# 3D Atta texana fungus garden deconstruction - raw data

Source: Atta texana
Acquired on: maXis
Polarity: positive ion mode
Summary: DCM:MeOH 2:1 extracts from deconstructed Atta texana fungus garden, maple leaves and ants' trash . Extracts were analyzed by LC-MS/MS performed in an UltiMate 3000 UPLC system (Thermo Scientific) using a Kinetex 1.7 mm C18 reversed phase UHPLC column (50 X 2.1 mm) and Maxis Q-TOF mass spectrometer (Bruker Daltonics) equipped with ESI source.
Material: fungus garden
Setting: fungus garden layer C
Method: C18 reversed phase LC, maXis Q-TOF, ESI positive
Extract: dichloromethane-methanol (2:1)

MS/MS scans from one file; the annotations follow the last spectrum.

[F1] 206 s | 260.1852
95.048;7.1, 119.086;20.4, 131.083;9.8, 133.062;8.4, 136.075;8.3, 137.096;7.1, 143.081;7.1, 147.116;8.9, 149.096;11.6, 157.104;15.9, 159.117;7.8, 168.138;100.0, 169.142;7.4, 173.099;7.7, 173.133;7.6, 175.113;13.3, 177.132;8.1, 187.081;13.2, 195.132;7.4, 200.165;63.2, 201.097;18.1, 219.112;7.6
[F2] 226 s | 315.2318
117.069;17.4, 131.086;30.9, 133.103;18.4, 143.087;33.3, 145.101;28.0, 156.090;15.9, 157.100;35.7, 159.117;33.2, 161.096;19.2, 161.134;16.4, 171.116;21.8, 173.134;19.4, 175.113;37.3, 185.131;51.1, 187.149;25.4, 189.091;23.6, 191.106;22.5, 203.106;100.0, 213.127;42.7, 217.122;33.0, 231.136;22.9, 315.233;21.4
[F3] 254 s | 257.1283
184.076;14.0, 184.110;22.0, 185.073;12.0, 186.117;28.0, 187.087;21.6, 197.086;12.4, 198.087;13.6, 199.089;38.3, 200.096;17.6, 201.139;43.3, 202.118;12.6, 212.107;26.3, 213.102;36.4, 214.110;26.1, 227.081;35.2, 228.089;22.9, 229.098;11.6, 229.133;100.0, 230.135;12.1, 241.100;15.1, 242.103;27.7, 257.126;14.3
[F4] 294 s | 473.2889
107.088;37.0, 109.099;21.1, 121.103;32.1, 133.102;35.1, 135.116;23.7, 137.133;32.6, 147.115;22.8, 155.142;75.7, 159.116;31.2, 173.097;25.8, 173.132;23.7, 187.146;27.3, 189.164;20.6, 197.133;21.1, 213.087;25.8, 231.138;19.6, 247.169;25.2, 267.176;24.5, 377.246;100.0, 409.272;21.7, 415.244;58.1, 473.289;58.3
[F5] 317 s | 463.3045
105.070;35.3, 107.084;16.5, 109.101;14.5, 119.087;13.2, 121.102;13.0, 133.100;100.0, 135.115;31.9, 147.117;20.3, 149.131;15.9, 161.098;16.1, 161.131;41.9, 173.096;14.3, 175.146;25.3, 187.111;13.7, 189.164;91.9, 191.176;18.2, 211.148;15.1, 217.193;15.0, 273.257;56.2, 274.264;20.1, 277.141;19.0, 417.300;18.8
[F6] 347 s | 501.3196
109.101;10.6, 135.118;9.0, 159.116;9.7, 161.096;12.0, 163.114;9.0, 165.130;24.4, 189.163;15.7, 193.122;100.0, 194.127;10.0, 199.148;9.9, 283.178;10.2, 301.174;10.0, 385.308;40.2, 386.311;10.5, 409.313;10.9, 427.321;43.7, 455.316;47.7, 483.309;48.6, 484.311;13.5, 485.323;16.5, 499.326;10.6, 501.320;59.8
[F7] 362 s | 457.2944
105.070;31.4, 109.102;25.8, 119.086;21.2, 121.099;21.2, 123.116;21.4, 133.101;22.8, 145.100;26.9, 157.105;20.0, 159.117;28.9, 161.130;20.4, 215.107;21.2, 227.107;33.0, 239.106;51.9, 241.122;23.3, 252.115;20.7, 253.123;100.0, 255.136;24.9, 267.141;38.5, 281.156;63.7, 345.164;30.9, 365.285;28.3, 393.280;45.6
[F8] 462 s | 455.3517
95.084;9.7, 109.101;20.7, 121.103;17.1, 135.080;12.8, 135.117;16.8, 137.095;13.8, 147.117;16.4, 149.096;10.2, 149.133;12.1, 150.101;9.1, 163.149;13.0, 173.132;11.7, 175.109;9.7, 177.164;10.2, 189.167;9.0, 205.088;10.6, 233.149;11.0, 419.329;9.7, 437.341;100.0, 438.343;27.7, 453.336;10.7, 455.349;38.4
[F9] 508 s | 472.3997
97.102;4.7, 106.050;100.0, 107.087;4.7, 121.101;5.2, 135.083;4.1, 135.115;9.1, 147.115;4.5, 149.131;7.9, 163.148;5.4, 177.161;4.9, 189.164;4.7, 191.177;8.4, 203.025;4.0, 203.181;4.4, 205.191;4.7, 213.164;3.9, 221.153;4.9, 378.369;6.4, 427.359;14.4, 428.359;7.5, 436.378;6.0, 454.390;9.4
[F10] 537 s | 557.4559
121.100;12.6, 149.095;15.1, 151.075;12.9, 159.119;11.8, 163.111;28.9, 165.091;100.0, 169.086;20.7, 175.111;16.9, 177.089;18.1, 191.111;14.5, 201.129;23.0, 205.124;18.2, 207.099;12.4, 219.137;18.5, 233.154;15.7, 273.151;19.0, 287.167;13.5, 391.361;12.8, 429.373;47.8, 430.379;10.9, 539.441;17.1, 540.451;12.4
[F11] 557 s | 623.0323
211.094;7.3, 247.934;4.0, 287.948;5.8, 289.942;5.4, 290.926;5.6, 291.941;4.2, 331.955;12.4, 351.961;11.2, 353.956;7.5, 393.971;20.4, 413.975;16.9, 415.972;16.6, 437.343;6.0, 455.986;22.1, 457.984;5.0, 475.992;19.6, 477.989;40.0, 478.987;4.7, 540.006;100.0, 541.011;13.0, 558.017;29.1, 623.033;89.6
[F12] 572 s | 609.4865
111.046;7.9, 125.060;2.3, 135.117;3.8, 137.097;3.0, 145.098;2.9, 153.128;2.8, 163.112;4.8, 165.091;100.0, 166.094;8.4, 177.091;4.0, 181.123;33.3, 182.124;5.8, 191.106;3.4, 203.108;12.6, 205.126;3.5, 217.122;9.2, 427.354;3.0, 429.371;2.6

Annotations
F1 (260.1852): The ion is C13H26NO4+.
Assigned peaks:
119.086 C9H11+
136.075 C8H10NO+
137.096 C9H13O+
147.116 C11H15+
149.096 C10H13O+
159.117 C12H15+
168.138 C10H18NO+ (C3H8O3 lost)
200.165 C11H22NO2+ (C2H4O2 lost)
F2 (315.2318): The ion is C21H31O2+.
Assigned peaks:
131.086 C10H11+
145.101 C11H13+
159.117 C12H15+
161.096 C11H13O+
171.116 C13H15+
185.131 C14H17+
187.149 C14H19+
189.091 C12H13O2+
191.106 C12H15O2+
203.106 C13H15O2+
213.127 C15H17O+
217.122 C14H17O2+ (C7H14 lost)
315.233 C21H31O2+ (precursor)
F3 (257.1283): The ion is C15H17N2O2+.
Assigned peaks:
184.076 C12H10NO+ (C3H7NO lost)
187.087 C11H11N2O+ (C4H6O lost)
201.139 C13H17N2+ (C2O2 lost)
212.107 C14H14NO+ (CH3NO lost)
213.102 C13H13N2O+ (C2H4O lost)
214.110 C13H14N2O+•
227.081 C13H11N2O2+ (C2H6 lost)
228.089 C13H12N2O2+•
229.133 C14H17N2O+ (CO lost)
257.126 C15H17N2O2+ (precursor)
F4 (473.2889): The ion is C28H41O6+.
Assigned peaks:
133.102 C10H13+
135.116 C10H15+
137.133 C10H17+
155.142 C10H19O+
159.116 C12H15+
173.097 C12H13O+
173.132 C13H17+
189.164 C14H21+
197.133 C15H17+
231.138 C15H19O2+
247.169 C16H23O2+
377.246 C26H33O2+ (C2H8O4 lost)
409.272 C27H37O3+ (CH2O2 + H2O lost)
473.289 C28H41O6+ (precursor)
F5 (463.3045): The ion is C27H43O6+.
Assigned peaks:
105.070 C8H9+
109.101 C8H13+
121.102 C9H13+
133.100 C10H13+
147.117 C11H15+
173.096 C12H13O+
187.111 C13H15O+
189.164 C14H21+
211.148 C16H19+
273.257 C20H33+
274.264 C20H34+•
417.300 C26H41O4+ (CH2O2 lost)
F6 (501.3196): The ion is C30H45O6+.
Assigned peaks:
109.101 C8H13+
159.116 C12H15+
161.096 C11H13O+
193.122 C12H17O2+
199.148 C15H19+
385.308 C26H41O2+
427.321 C28H43O3+ (C2H2O3 lost)
455.316 C29H43O4+ (CH2O2 lost)
483.309 C30H43O5+ (H2O lost)
501.320 C30H45O6+ (precursor)
F7 (457.2944): The ion is C28H41O5+.
Assigned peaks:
105.070 C8H9+
109.102 C8H13+
119.086 C9H11+
123.116 C9H15+
133.101 C10H13+
159.117 C12H15+
215.107 C14H15O2+
227.107 C15H15O2+
239.106 C16H15O2+
241.122 C16H17O2+
252.115 C17H16O2+•
253.123 C17H17O2+
255.136 C17H19O2+
365.285 C26H37O+ (C2H4O4 lost)
393.280 C27H37O2+ (CH2O2 + H2O lost)
F8 (455.3517): The ion is C30H47O3+.
Assigned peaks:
109.101 C8H13+
135.080 C9H11O+
135.117 C10H15+
147.117 C11H15+
149.096 C10H13O+
149.133 C11H17+
173.132 C13H17+
177.164 C13H21+
419.329 C30H43O+ (2 H2O lost)
437.341 C30H45O2+ (H2O lost)
455.349 C30H47O3+ (precursor)
F9 (472.3997): The ion is C27H54NO5+.
Assigned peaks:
106.050 C3H8NO3+
121.101 C9H13+
163.148 C12H19+
189.164 C14H21+
221.153 C14H21O2+
436.378 C27H50NO3+ (2 H2O lost)
454.390 C27H52NO4+ (H2O lost)
F10 (557.4559): The ion is C36H61O4+.
Assigned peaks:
149.095 C10H13O+
151.075 C9H11O2+
163.111 C11H15O+
165.091 C10H13O2+
169.086 C9H13O3+
175.111 C12H15O+
219.137 C14H19O2+
233.154 C15H21O2+
429.373 C29H49O2+
540.451 C36H60O3+•
F11 (623.0323): Unassigned.
F12 (609.4865): The ion is C40H65O4+.
Assigned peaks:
163.112 C11H15O+
165.091 C10H13O2+
177.091 C11H13O2+
181.123 C11H17O2+
217.122 C14H17O2+
